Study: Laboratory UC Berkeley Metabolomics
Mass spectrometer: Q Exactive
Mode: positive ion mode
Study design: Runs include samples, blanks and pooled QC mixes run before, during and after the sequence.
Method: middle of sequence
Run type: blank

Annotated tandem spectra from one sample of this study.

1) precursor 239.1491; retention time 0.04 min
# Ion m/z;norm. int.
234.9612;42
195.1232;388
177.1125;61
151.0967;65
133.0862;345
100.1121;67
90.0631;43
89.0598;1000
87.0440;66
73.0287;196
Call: The ion is C10H23O6+. Class: Organooxygen compounds. Possibly formed in the source. (p = 1.00).
Peaks: 195.1232 C8H19O5+ loss of C2H4O; 177.1125 C8H17O4+ loss of C2H6O2; 151.0967 C6H15O4+ loss of C4H8O2; 133.0862 C6H13O3+; 89.0598 C4H9O2+; 87.0440 C4H7O2+; 73.0287 C3H5O2+

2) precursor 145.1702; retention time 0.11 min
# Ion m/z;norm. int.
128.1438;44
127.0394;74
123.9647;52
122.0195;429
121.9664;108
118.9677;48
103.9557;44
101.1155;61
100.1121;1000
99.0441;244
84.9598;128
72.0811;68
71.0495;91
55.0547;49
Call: C8H21N2+; most likely C8H20N2 as [M+H]+. No structure assigned. Class: Organonitrogen compounds. (p = 0.92).
Peaks: 128.1438 C8H18N+ loss of NH3; 100.1121 C6H14N+ loss of C2H7N; 72.0811 C4H10N+ loss of C4H11N; 55.0547 C4H7+ loss of C4H14N2

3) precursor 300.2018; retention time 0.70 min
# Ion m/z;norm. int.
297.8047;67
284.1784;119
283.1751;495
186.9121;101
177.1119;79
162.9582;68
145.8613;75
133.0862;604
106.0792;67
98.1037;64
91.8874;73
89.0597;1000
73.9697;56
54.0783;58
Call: C12H26O7, seen as [M+NH4]+; assigned to Hexaethylene glycol, OCCOCCOCCOCCOCCOCCO. Class: Organooxygen compounds. (p = 0.93).
Peaks: 283.1751 C12H27O7+ loss of NH3; 133.0862 C6H13O3+ (piece *CCOCCOCCO); 89.0597 C4H9O2+ (piece *CCOCCO)
Ranked candidates for C12H26O7 [M+NH4]+: Hexaethylene glycol, OCCOCCOCCOCCOCCOCCO 0.93; not listed 0.07

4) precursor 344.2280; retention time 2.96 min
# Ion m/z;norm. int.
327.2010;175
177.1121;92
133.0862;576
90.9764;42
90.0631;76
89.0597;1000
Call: C14H30O8, seen as [M+NH4]+; assigned to heptaethylene glycol, OCCOCCOCCOCCOCCOCCOCCO. Class: Organooxygen compounds. (p = 0.94).
Peaks: 327.2010 C14H31O8+ loss of NH3; 177.1121 C8H17O4+ (piece *CCOCCOCCOCCO); 133.0862 C6H13O3+ (piece *CCOCCOCCO); 89.0597 C4H9O2+ (piece *CCOCCO)
Ranked candidates for C14H30O8 [M+NH4]+: heptaethylene glycol, OCCOCCOCCOCCOCCOCCOCCO 0.94; not listed 0.06

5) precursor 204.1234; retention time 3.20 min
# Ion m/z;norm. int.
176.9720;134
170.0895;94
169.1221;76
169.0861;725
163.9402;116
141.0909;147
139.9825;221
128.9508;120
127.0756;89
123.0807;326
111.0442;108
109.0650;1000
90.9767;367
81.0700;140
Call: C9H18NO4+; most likely C9H14O4 as [M+NH4]+. No structure assigned. (p = 0.96).
Peaks: 169.0861 C9H13O3+ loss of H2O + NH3; 141.0909 C8H13O2+ loss of CH5NO2; 127.0756 C7H11O2+ loss of C2H7NO2; 123.0807 C8H11O+ loss of CH7NO3; 111.0442 C6H7O2+ loss of C3H11NO2; 109.0650 C7H9O+ loss of C2H9NO3; 81.0700 C6H9+
Ranked candidates for C9H14O4 [M+NH4]+: 1,1-Cyclopentanediacetic acid, O=C(O)CC1(CC(=O)O)CCCC1 0.35; not listed 0.65

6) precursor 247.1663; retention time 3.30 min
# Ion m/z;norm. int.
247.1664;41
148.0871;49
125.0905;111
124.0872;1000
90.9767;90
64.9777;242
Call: The ion is C12H19N6+. (p = 0.92).
Peaks: 247.1664 precursor; 148.0871 C8H10N3+ loss of C4H9N3; 124.0872 C6H10N3+

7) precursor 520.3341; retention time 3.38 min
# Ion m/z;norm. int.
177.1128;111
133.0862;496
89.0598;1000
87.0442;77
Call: Formula C22H46O12, ion [M+NH4]+. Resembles undecaethylene glycol (OCCOCCOCCOCCOCCOCCOCCOCCOCCOCCOCCO) but not peak for peak; possibly an isomer.
Peaks: 177.1128 C8H17O4+; 133.0862 C6H13O3+; 89.0598 C4H9O2+; 87.0442 C4H7O2+

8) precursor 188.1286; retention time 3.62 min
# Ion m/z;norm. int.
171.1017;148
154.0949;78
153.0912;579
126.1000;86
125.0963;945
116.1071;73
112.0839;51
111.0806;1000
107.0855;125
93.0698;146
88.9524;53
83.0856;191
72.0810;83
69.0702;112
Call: The ion is C9H18NO3+. Class: Lactones. (p = 1.00).
Peaks: 171.1017 C9H15O3+ loss of NH3; 153.0912 C9H13O2+ loss of H2O + NH3; 125.0963 C8H13O+ loss of CH5NO2; 111.0806 C7H11O+ loss of C2H7NO2; 107.0855 C8H11+ loss of CH7NO3; 93.0698 C7H9+ loss of C2H9NO3; 83.0856 C6H11+; 69.0702 C5H9+

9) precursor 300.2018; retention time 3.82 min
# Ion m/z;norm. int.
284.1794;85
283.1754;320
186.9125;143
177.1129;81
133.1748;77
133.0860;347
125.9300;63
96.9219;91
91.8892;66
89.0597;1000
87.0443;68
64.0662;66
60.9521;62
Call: C12H26O7, seen as [M+NH4]+; assigned to Hexaethylene glycol, OCCOCCOCCOCCOCCOCCO. Class: Organooxygen compounds. (p = 0.93).
Peaks: 283.1754 C12H27O7+ loss of NH3; 133.0860 C6H13O3+ (piece *CCOCCOCCO); 89.0597 C4H9O2+ (piece *CCOCCO); 87.0443 C4H7O2+
Ranked candidates for C12H26O7 [M+NH4]+: Hexaethylene glycol, OCCOCCOCCOCCOCCOCCO 0.93; not listed 0.07

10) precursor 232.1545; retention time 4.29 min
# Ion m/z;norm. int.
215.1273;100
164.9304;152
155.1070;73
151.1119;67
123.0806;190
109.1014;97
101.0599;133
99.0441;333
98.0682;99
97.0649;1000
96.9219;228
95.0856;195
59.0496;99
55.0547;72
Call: C11H22NO4+; most likely C11H18O4 as [M+NH4]+. No structure assigned. (p = 0.91).
Peaks: 215.1273 C11H19O4+ loss of NH3; 155.1070 C9H15O2+ loss of C2H7NO2; 151.1119 C10H15O+ loss of CH7NO3; 123.0806 C8H11O+; 109.1014 C8H13+; 101.0599 C5H9O2+; 99.0441 C5H7O2+; 97.0649 C6H9O+; 95.0856 C7H11+; 59.0496 C3H7O+; 55.0547 C4H7+

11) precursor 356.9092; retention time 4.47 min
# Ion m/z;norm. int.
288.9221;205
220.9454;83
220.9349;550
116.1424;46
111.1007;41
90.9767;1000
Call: No confident match or formula.

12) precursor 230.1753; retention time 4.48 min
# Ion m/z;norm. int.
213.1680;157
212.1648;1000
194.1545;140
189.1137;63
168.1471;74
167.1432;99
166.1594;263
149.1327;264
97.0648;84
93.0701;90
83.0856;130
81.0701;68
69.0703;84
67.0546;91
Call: C12H24NO3+; most likely C12H23NO3 as [M+H]+. No structure assigned. Class: Fatty Acyls. (p = 0.94).
Peaks: 212.1648 C12H22NO2+ loss of H2O; 194.1545 C12H20NO+ loss of 2 H2O; 167.1432 C11H19O+ loss of CH5NO2; 166.1594 C11H20N+ loss of CH2O2 + H2O; 149.1327 C11H17+ loss of CH7NO3; 97.0648 C6H9O+; 93.0701 C7H9+; 83.0856 C6H11+; 81.0701 C6H9+; 69.0703 C5H9+; 67.0546 C5H7+
Ranked candidates for C12H23NO3 [M+H]+: 12-amino-12-oxododecanoic acid, NC(=O)CCCCCCCCCCC(=O)O (in silico) 0.21; not listed 0.79

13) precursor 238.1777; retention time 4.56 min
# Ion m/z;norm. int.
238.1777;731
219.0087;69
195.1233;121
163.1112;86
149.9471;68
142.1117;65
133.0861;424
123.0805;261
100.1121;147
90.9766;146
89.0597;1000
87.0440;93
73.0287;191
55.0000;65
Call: The ion is C12H25NNaO2+. Another ion of the same compound would help confirm this. (p = 0.96).
Peaks: 238.1777 precursor; 123.0805 C8H11O+; 100.1121 C6H14N+; 87.0440 C4H7O2+; 73.0287 C3H5O2+

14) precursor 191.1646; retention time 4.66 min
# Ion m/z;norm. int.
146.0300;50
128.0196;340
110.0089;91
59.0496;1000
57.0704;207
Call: C10H23O3+; most likely C10H22O3 as [M+H]+. No structure assigned. Class: Organooxygen compounds. (p = 0.92).
Peaks: 59.0496 C3H7O+; 57.0704 C4H9+
Ranked candidates for C10H22O3 [M+H]+: 1-(1-butoxypropan-2-yloxy)propan-2-ol, CCCCOCC(C)OCC(C)O 0.27; 2-(2-butoxypropoxy)propan-1-ol, CCCCOC(C)COC(C)CO 0.05; 3-(3-butoxypropoxy)propan-1-ol, CCCCOCCCOCCCO (in silico) 0.03; 1-(2-butoxypropoxy)propan-2-ol, CCCCOC(C)COCC(C)O 0.03; not listed 0.62

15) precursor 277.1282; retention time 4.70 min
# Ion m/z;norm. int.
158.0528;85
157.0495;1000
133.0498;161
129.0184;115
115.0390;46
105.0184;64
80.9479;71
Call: Level 2: Triethyl citrate | C12H20O7 | [M+H]+ | CCOC(=O)CC(O)(CC(=O)OCC)C(=O)OCC Isomers are not excluded.
Peaks: 157.0495 C7H9O4+; 133.0498 C5H9O4+; 129.0184 C5H5O4+; 115.0390 C5H7O3+; 105.0184 C3H5O4+

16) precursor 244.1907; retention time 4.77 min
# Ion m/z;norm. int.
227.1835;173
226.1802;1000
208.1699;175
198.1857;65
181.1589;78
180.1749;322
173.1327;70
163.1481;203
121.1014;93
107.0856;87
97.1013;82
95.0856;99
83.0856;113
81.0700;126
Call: C13H26NO3+; most likely C13H25NO3 as [M+H]+. No structure assigned. Class: Fatty Acyls. (p = 0.98).
Peaks: 226.1802 C13H24NO2+ loss of H2O; 208.1699 C13H22NO+ loss of 2 H2O; 198.1857 C12H24NO+ loss of CH2O2; 181.1589 C12H21O+ loss of CH5NO2; 180.1749 C12H22N+ loss of CH2O2 + H2O; 173.1327 C13H17+ loss of H9NO3; 163.1481 C12H19+ loss of CH7NO3; 121.1014 C9H13+; 107.0856 C8H11+; 97.1013 C7H13+; 95.0856 C7H11+; 83.0856 C6H11+; 81.0700 C6H9+
Ranked candidates for C13H25NO3 [M+H]+: 13-amino-13-oxotridecanoic acid, NC(=O)CCCCCCCCCCCC(=O)O (in silico) 0.21; not listed 0.79

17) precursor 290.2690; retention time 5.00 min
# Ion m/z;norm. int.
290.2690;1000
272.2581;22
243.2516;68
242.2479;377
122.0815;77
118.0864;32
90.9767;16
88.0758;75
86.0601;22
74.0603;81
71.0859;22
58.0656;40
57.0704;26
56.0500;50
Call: C16H36NO3+; most likely C16H35NO3 as [M+H]+. No structure assigned. Class: Organonitrogen compounds. (p = 0.90).
Peaks: 290.2690 precursor; 272.2581 C16H34NO2+ loss of H2O; 242.2479 C15H32NO+ loss of CH4O2; 122.0815 C4H12NO3+; 118.0864 C5H12NO2+; 88.0758 C4H10NO+; 86.0601 C4H8NO+; 74.0603 C3H8NO+; 71.0859 C5H11+; 58.0656 C3H8N+; 57.0704 C4H9+; 56.0500 C3H6N+
Ranked candidates for C16H35NO3 [M+H]+: N,N-bis(2-hydroxyethyl)dodecan-1-amine oxide, CCCCCCCCCCCC[N+]([O-])(CCO)CCO 0.49; not listed 0.51

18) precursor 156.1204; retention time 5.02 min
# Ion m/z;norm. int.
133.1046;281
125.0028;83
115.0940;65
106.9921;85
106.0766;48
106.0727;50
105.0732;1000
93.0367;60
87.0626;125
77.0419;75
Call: Not annotated.

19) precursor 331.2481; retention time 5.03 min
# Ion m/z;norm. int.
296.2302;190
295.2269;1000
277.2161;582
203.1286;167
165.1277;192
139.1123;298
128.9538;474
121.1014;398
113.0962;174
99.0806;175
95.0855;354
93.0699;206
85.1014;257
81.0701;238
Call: C18H35O5+; most likely C18H34O5 as [M+H]+. No structure assigned. (p = 0.98).
Peaks: 295.2269 C18H31O3+ loss of 2 H2O; 277.2161 C18H29O2+ loss of 3 H2O; 203.1286 C10H19O4+; 165.1277 C11H17O+; 139.1123 C9H15O+; 121.1014 C9H13+; 113.0962 C7H13O+; 99.0806 C6H11O+; 95.0855 C7H11+; 93.0699 C7H9+; 85.1014 C6H13+; 81.0701 C6H9+

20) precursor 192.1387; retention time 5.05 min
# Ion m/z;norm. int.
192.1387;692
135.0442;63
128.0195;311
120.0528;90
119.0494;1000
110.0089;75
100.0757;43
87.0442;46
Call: The ion is C12H18NO+. (p = 1.00).
Peaks: 192.1387 precursor; 119.0494 C8H7O+ loss of C4H11N; 100.0757 C5H10NO+ loss of C7H8

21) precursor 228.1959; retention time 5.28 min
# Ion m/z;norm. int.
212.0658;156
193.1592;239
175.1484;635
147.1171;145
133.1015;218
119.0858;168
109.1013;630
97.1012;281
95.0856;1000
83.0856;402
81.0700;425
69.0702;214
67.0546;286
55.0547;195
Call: The ion is C13H26NO2+. Class: Fatty Acyls. (p = 1.00).
Peaks: 193.1592 C13H21O+ loss of H2O + NH3; 175.1484 C13H19+ loss of 2 H2O + NH3; 147.1171 C11H15+ loss of C2H11NO2; 133.1015 C10H13+ loss of C3H13NO2; 119.0858 C9H11+; 109.1013 C8H13+; 97.1012 C7H13+; 95.0856 C7H11+; 83.0856 C6H11+; 81.0700 C6H9+; 69.0702 C5H9+; 67.0546 C5H7+; 55.0547 C4H7+

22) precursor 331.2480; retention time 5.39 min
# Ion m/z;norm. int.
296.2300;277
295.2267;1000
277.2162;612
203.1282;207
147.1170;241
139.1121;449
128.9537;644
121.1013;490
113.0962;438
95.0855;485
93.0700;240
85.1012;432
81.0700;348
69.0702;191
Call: C18H35O5+; most likely C18H34O5 as [M+H]+. No structure assigned. (p = 0.97).
Peaks: 295.2267 C18H31O3+ loss of 2 H2O; 277.2162 C18H29O2+ loss of 3 H2O; 203.1282 C10H19O4+; 147.1170 C11H15+; 139.1121 C9H15O+; 121.1013 C9H13+; 113.0962 C7H13O+; 95.0855 C7H11+; 93.0700 C7H9+; 85.1012 C6H13+; 81.0700 C6H9+; 69.0702 C5H9+

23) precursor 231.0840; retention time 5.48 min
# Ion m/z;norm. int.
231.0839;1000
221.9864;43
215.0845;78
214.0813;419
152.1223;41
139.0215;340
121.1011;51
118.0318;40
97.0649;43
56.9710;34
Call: Best ion formula, uncertain: C14H15OS+. (p = 0.75).
Peaks: 231.0839 precursor; 214.0813 C14H14S+•; 139.0215 C7H7OS+ loss of C7H8; 97.0649 C6H9O+

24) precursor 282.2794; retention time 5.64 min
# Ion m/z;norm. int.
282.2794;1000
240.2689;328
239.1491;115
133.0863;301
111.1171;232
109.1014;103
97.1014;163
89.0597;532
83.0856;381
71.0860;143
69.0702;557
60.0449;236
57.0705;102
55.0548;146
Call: The ion is C18H36NO+. (p = 1.00).
Peaks: 282.2794 precursor; 240.2689 C16H34N+ loss of C2H2O; 111.1171 C8H15+; 109.1014 C8H13+; 97.1014 C7H13+; 83.0856 C6H11+; 71.0860 C5H11+; 69.0702 C5H9+; 60.0449 C2H6NO+; 57.0705 C4H9+; 55.0548 C4H7+
Ranked candidates: N-[(2S,3R)-3-hydroxyhexadecan-2-yl]acetamide, CCCCCCCCCCCCCC(O)C(C)NC(C)=O as [M+H-H2O]+ 0.32; N-[(E)-hexadec-2-enyl]acetamide, CCCCCCCCCCCCCC=CCNC(C)=O as [M+H]+ 0.04; not listed 0.64

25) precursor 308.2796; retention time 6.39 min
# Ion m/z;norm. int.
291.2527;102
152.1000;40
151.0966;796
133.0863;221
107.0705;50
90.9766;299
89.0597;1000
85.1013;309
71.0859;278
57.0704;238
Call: C16H38NO4+; most likely C16H34O4 as [M+NH4]+. No structure assigned. Class: Organooxygen compounds. (p = 0.98).
Peaks: 291.2527 C16H35O4+ loss of NH3; 151.0966 C6H15O4+; 107.0705 C4H11O3+; 85.1013 C6H13+; 71.0859 C5H11+; 57.0704 C4H9+
Ranked candidates for C16H34O4 [M+NH4]+: 2-[2-(2-decoxyethoxy)ethoxy]ethanol, CCCCCCCCCCOCCOCCOCCO 0.49; 2-[2-[2-(8-methylnonoxy)ethoxy]ethoxy]ethanol, CC(C)CCCCCCCOCCOCCOCCO 0.14; 2-[2-[2-(3-methylnonoxy)ethoxy]ethoxy]ethanol, CCCCCCC(C)CCOCCOCCOCCO 0.06; 2-[2-[2-(7-methylnonoxy)ethoxy]ethoxy]ethanol, CCC(C)CCCCCCOCCOCCOCCO 0.04; not listed 0.27

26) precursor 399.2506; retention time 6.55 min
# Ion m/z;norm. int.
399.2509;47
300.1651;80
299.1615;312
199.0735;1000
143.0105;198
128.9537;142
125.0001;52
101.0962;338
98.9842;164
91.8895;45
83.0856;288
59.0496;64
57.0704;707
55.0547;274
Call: C18H39O7P, seen as [M+H]+; assigned to Tri(butoxyethyl)phosphate, CCCCOCCOP(=O)(OCCOCCCC)OCCOCCCC. Class: Organic phosphoric acids and derivatives. (p = 0.96).
Peaks: 399.2509 precursor; 299.1615 C12H28O6P+ (piece *OP(=O)(OCCOCCCC)OCCOCCCC); 199.0735 C6H16O5P+; 143.0105 C2H8O5P+; 125.0001 C2H6O4P+; 101.0962 C6H13O+ (piece *CCOCCCC); 98.9842 H4O4P+; 83.0856 C6H11+; 59.0496 C3H7O+; 57.0704 C4H9+ (piece *CCCC); 55.0547 C4H7+
Ranked candidates for C18H39O7P [M+H]+: Tri(butoxyethyl)phosphate, CCCCOCCOP(=O)(OCCOCCCC)OCCOCCCC 0.96; not listed 0.04

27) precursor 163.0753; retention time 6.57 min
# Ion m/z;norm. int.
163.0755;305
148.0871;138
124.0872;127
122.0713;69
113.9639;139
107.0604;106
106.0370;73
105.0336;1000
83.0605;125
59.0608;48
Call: The ion is C10H11O2+. Possibly formed in the source. (p = 0.99).
Peaks: 163.0755 precursor; 105.0336 C7H5O+ loss of C3H6O

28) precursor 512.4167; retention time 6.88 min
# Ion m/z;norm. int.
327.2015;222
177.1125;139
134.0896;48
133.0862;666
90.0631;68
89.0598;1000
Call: C26H58NO8+; most likely C26H54O8 as [M+NH4]+. No structure assigned. (p = 0.96).
Peaks: 327.2015 C14H31O8+; 177.1125 C8H17O4+; 133.0862 C6H13O3+; 89.0598 C4H9O2+
Ranked candidates for C26H54O8 [M+NH4]+: Dodecylheptaglycol, CCCCCCCCCCCCOCCOCCOCCOCCOCCOCCOCCO 0.30; CCCCCCCCCCC(C)OCCOCCOCCOCCOCCOCCOCCO (in silico) 0.05; not listed 0.65

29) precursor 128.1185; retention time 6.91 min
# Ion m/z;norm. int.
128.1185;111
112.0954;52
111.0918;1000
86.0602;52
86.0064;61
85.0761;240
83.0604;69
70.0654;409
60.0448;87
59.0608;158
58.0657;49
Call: The ion is C6H14N3+. (p = 1.00).
Peaks: 128.1185 precursor; 111.0918 C6H11N2+ loss of NH3; 85.0761 C4H9N2+ loss of C2H5N; 83.0604 C4H7N2+ loss of C2H7N; 70.0654 C4H8N+ loss of C2H6N2; 59.0608 C2H7N2+ loss of C4H7N; 58.0657 C3H8N+ loss of C3H6N2
Ranked candidates for C6H13N3 [M+H]+: 2-(2-methyl-4,5-dihydroimidazol-1-yl)ethanamine, CC1=NCCN1CCN 0.10; not listed 0.90

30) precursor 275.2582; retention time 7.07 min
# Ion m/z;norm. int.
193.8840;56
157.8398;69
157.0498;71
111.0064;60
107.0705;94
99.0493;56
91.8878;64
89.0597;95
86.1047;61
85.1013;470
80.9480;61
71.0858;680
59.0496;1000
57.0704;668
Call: C16H35O3+; most likely C16H34O3 as [M+H]+. No structure assigned. (p = 0.95).
Peaks: 107.0705 C4H11O3+; 85.1013 C6H13+; 71.0858 C5H11+; 59.0496 C3H7O+; 57.0704 C4H9+
Ranked candidates for C16H34O3 [M+H]+: 1-(1-decoxypropan-2-yloxy)propan-2-ol, CCCCCCCCCCOCC(C)OCC(C)O 0.11; CC(C)CCCC(C)CCOCC(C)OCC(C)O (in silico) 0.08; not listed 0.81

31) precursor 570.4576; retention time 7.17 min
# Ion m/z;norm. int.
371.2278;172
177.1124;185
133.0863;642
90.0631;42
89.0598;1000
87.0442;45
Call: C29H64NO9+; most likely C29H60O9 as [M+NH4]+. No structure assigned. Class: Organooxygen compounds. (p = 0.96).
Peaks: 371.2278 C16H35O9+; 177.1124 C8H17O4+; 133.0863 C6H13O3+; 89.0598 C4H9O2+; 87.0442 C4H7O2+
Ranked candidates for C29H60O9 [M+NH4]+: CCCCCCCCCCCC(C)OCCOCCOCCOCCOCCOCCOCCOCCO 0.26; CCCCCCCCCCCCCOCCOCCOCCOCCOCCOCCOCCOCCO 0.14; CCCCCCCCCCC(CC)OCCOCCOCCOCCOCCOCCOCCOCCO (in silico) 0.04; CCCCCCC(CCCCCC)OCCOCCOCCOCCOCCOCCOCCOCCO (in silico) 0.03; not listed 0.53

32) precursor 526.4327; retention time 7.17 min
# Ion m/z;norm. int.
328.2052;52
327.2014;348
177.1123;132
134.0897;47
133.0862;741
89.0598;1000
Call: C27H60NO8+; most likely C27H56O8 as [M+NH4]+. No structure assigned. Class: Organooxygen compounds. (p = 0.99).
Peaks: 327.2014 C14H31O8+
Ranked candidates for C27H56O8 [M+NH4]+: CCCCCCCCCCCCCOCCOCCOCCOCCOCCOCCOCCO 0.19; CCCCCCCCCCCC(C)OCCOCCOCCOCCOCCOCCOCCO (in silico) 0.10; not listed 0.71

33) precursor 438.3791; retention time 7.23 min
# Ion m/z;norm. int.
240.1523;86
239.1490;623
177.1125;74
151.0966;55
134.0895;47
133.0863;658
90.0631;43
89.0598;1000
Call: C23H52NO6+; most likely C23H48O6 as [M+NH4]+. No structure assigned. Class: Organooxygen compounds. (p = 0.90).
Peaks: 239.1490 C10H23O6+; 151.0966 C6H15O4+
Ranked candidates for C23H48O6 [M+NH4]+: 2-[2-[2-[2-(2-tridecoxyethoxy)ethoxy]ethoxy]ethoxy]ethanol, CCCCCCCCCCCCCOCCOCCOCCOCCOCCO 0.13; CCCCCCCCCCCC(C)OCCOCCOCCOCCOCCO (in silico) 0.08; CCCCCCCC(CCCCC)OCCOCCOCCOCCOCCO 0.03; not listed 0.76
